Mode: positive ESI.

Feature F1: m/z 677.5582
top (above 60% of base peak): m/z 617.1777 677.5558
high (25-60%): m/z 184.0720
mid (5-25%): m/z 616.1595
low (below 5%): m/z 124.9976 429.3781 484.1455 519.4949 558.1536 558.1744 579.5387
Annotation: Fragments are those of a sphingomyelin. Mass fits SM 32:0;O2, C37H77N2O6P, as [M+H]+. Elutes at 5.5 min.

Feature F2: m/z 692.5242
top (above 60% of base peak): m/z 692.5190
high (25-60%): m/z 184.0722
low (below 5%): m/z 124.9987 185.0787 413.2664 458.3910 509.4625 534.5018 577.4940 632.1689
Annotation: Level 3: PC 29:0 | C37H74NO8P | [M+H]+. Elutes at 5.7 min.
Peak formulas, by exact mass: 124.9987 C2H6O4P+ | 184.0722 C5H15NO4P+ | 692.5190 precursor

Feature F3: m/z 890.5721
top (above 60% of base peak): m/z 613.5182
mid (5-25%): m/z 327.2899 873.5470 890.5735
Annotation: Ion C46H85NO13P+, likely [M+NH4]+ of C46H81O13P; structure open. Class: Glycerophospholipids. Confidence 0.99. Elutes at 5.4 min.
Peak formulas, by exact mass: 327.2899 C20H39O3+ | 613.5182 C40H69O4+ | 873.5470 C46H82O13P+ (loss of NH3) | 890.5735 precursor

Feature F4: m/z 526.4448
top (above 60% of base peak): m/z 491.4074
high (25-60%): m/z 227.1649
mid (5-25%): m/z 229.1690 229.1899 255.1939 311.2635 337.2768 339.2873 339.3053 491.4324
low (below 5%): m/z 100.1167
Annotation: Level 3: DG 28:2 | C31H56O5 | [M+NH4]+. Elutes at 5.8 min.
Peak formulas, by exact mass: 227.1649 C13H23O3+ | 255.1939 C15H27O3+ | 337.2768 C21H37O3+ (loss of C10H23NO2) | 339.2873 C21H39O3+ (loss of C10H21NO2) | 491.4074 C31H55O4+ (loss of H2O + NH3)

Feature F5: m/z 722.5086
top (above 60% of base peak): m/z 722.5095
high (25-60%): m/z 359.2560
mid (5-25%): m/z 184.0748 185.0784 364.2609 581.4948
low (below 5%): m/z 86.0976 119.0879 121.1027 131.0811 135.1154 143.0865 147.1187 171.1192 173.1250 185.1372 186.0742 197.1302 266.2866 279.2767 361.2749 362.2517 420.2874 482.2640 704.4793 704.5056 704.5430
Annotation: Composition C41H73NO7P+; not identified further. Confidence 1.00. Elutes at 6.3 min.
Peak formulas, by exact mass: 266.2866 C18H36N+ | 359.2560 C23H35O3+ | 361.2749 C23H37O3+ | 420.2874 C21H43NO5P+ | 482.2640 C25H41NO6P+ | 581.4948 C39H65O3+ (loss of C2H8NO4P) | 704.5056 C41H71NO6P+ (loss of H2O) | 722.5095 precursor

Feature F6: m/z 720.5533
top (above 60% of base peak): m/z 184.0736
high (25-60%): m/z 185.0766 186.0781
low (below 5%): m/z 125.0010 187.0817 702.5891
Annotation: [M+H]+ of PC 31:0, C39H78NO8P (rule-based lipid annotation). Only the total of carbons and double bonds is known. Elutes at 6.2 min.
Peak formulas, by exact mass: 184.0736 C5H15NO4P+

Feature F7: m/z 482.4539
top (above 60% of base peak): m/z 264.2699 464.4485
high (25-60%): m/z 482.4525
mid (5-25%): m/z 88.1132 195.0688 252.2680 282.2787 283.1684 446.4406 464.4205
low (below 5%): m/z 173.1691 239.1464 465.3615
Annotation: Head-group and chain ions give ceramide: Cer 18:1;O2/12:0, C30H59NO3, [M+H]+. Elutes at 5.5 min.
Peak formulas, by exact mass: 88.1132 C5H14N+ | 252.2680 C17H34N+ | 264.2699 C18H34N+ | 282.2787 C18H36NO+ | 464.4485 C30H58NO2+ (loss of H2O) | 482.4525 precursor

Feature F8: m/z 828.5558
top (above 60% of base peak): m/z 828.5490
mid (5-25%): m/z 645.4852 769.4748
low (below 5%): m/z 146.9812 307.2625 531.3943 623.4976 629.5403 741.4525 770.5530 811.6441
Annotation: Ion C46H80NNaO8P+, likely [M+Na]+ of C46H80NO8P; structure open. Confidence 0.91. Elutes at 6.1 min.
Peak formulas, by exact mass: 146.9812 C2H5NaO4P+ | 769.4748 C43H71NaO8P+ (loss of C3H9N) | 828.5490 precursor

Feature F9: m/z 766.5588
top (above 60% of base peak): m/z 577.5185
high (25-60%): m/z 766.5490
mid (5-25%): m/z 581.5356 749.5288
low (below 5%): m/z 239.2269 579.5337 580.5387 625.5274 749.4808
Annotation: [M+NH4]+ of PG 34:1, C40H77O10P (rule-based lipid annotation). Sum composition; the individual chains are not resolved. Elutes at 5.8 min.
Peak formulas, by exact mass: 577.5185 C37H69O4+ (loss of C3H12NO6P) | 749.5288 C40H78O10P+ (loss of NH3)

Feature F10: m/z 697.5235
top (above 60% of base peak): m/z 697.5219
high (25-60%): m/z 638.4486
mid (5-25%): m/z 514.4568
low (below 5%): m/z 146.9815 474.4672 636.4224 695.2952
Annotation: [M+Na]+ of SM 32:1;O2, C37H75N2O6P. Confidence 0.96. Elutes at 5.1 min.
Peak formulas, by exact mass: 638.4486 C34H66NNaO6P+ (loss of C3H9N) | 697.5219 precursor

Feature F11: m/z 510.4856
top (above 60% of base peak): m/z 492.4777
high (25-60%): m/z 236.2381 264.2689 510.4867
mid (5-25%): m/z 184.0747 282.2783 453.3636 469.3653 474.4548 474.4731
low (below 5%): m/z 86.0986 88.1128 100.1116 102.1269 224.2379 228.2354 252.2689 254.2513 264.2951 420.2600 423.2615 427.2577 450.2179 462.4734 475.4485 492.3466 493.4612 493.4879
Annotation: Level 3: Cer 32:1;O2 | C32H63NO3 | [M+H]+. Elutes at 6.1 min.
Peak formulas, by exact mass: 224.2379 C15H30N+ | 236.2381 C16H30N+ | 252.2689 C17H34N+ | 264.2689 C18H34N+ | 282.2783 C18H36NO+ | 475.4485 C32H59O2+ (loss of H2O + NH3) | 492.4777 C32H62NO2+ (loss of H2O) | 510.4867 precursor

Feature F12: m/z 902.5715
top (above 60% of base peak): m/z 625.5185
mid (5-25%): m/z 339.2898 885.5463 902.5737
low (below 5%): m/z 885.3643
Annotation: Ion C47H85NO13P+, likely [M+NH4]+ of C47H81O13P; structure open. Class: Glycerophospholipids. Confidence 1.00. Elutes at 5.3 min.
Peak formulas, by exact mass: 339.2898 C21H39O3+ | 885.5463 C47H82O13P+ (loss of NH3) | 902.5737 precursor

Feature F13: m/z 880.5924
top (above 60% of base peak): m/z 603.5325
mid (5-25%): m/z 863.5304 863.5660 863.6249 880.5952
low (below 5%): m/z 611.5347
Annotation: PI 36:2, C45H83O13P, [M+NH4]+; phosphatidylinositol by its class-specific fragments. Only the total of carbons and double bonds is known. Elutes at 5.8 min.
Peak formulas, by exact mass: 603.5325 C39H71O4+ | 863.5660 C45H84O13P+ (loss of NH3) | 880.5952 precursor

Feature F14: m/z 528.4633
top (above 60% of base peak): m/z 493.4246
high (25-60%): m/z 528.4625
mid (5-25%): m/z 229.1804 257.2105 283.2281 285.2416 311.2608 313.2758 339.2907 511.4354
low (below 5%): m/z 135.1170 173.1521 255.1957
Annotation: diacylglycerol; DG 28:1; C31H58O5; [M+NH4]+. Only the total of carbons and double bonds is known. Elutes at 6.3 min.
Peak formulas, by exact mass: 229.1804 C13H25O3+ | 255.1957 C15H27O3+ | 257.2105 C15H29O3+ | 283.2281 C17H31O3+ | 285.2416 C17H33O3+ | 311.2608 C19H35O3+ | 313.2758 C19H37O3+ | 339.2907 C21H39O3+ (loss of C10H23NO2) | 493.4246 C31H57O4+ (loss of H2O + NH3) | 511.4354 C31H59O5+ (loss of NH3) | 528.4625 precursor

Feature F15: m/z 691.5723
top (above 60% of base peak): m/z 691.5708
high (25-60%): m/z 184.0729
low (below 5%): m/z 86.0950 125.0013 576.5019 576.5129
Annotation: Level 3: SM 33:0;O2 | C38H79N2O6P | [M+H]+. Elutes at 5.8 min.
Peak formulas, by exact mass: 184.0729 C5H15NO4P+ | 576.5129 C33H71NO4P+ (loss of C5H9NO2) | 691.5708 precursor

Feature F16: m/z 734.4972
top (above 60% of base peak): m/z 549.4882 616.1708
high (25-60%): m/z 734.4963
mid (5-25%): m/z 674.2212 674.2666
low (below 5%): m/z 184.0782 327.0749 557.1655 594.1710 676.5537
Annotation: Lipid: PS 32:1 (C38H72NO10P, [M+H]+). Sum composition; the individual chains are not resolved. Elutes at 5.1 min.
Peak formulas, by exact mass: 549.4882 C35H65O4+ (loss of C3H8NO6P) | 734.4963 precursor

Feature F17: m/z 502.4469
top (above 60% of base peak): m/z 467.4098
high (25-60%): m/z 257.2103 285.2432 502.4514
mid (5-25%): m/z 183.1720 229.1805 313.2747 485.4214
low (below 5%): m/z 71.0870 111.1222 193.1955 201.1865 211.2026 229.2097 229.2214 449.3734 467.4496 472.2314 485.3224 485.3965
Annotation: Level 3: DG 12:0_14:0 | C29H56O5 | [M+NH4]+. Elutes at 6.1 min.
Peak formulas, by exact mass: 229.1805 C13H25O3+ | 257.2103 C15H29O3+ | 285.2432 C17H33O3+ | 313.2747 C19H37O3+ (loss of C10H23NO2) | 467.4098 C29H55O4+ (loss of H2O + NH3) | 485.4214 C29H57O5+ (loss of NH3) | 502.4514 precursor

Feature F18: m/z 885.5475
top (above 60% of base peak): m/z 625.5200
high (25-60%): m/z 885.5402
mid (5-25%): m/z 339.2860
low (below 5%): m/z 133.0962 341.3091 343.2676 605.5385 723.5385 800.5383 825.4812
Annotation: Ion C47H82O13P+, likely [M+H]+ of C47H81O13P; structure open. Class: Glycerophospholipids. Confidence 0.96. Elutes at 5.3 min.

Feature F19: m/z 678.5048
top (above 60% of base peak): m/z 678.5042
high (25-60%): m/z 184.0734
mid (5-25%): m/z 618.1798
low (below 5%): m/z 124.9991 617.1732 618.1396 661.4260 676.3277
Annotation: Fragments are those of a phosphatidylcholine. Mass fits PC 28:0, C36H72NO8P, as [M+H]+. Only the total of carbons and double bonds is known. Elutes at 5.3 min.
Peak formulas, by exact mass: 184.0734 C5H15NO4P+ | 678.5042 precursor

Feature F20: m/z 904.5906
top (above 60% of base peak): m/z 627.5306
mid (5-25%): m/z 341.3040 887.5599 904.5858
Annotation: Ion C47H87NO13P+, likely [M+NH4]+ of C47H83O13P; structure open. Confidence 0.99. Elutes at 5.7 min.
Peak formulas, by exact mass: 341.3040 C21H41O3+ | 887.5599 C47H84O13P+ (loss of NH3) | 904.5858 precursor

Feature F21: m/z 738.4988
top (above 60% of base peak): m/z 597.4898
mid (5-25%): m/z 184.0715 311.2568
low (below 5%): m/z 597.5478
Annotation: Composition C41H73NO8P+; not identified further. Confidence 0.99. Elutes at 5.8 min.
Peak formulas, by exact mass: 311.2568 C19H35O3+ | 597.4898 C39H65O4+ (loss of C2H8NO4P)

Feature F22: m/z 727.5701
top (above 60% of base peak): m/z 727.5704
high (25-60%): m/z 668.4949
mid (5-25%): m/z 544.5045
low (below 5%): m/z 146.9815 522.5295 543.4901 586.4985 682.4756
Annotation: Ion C39H81N2NaO6P+, likely [M+Na]+ of C39H81N2O6P; structure open. Class: Sphingolipids. Confidence 0.93. Elutes at 6.1 min.
Peak formulas, by exact mass: 668.4949 C36H72NNaO6P+ (loss of C3H9N) | 727.5704 precursor

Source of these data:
Source: Homo sapiens
Sample metadata: material: subcutaneous adipose tissue; treatment: before acute exercise; method: QTOF positive mode
Project: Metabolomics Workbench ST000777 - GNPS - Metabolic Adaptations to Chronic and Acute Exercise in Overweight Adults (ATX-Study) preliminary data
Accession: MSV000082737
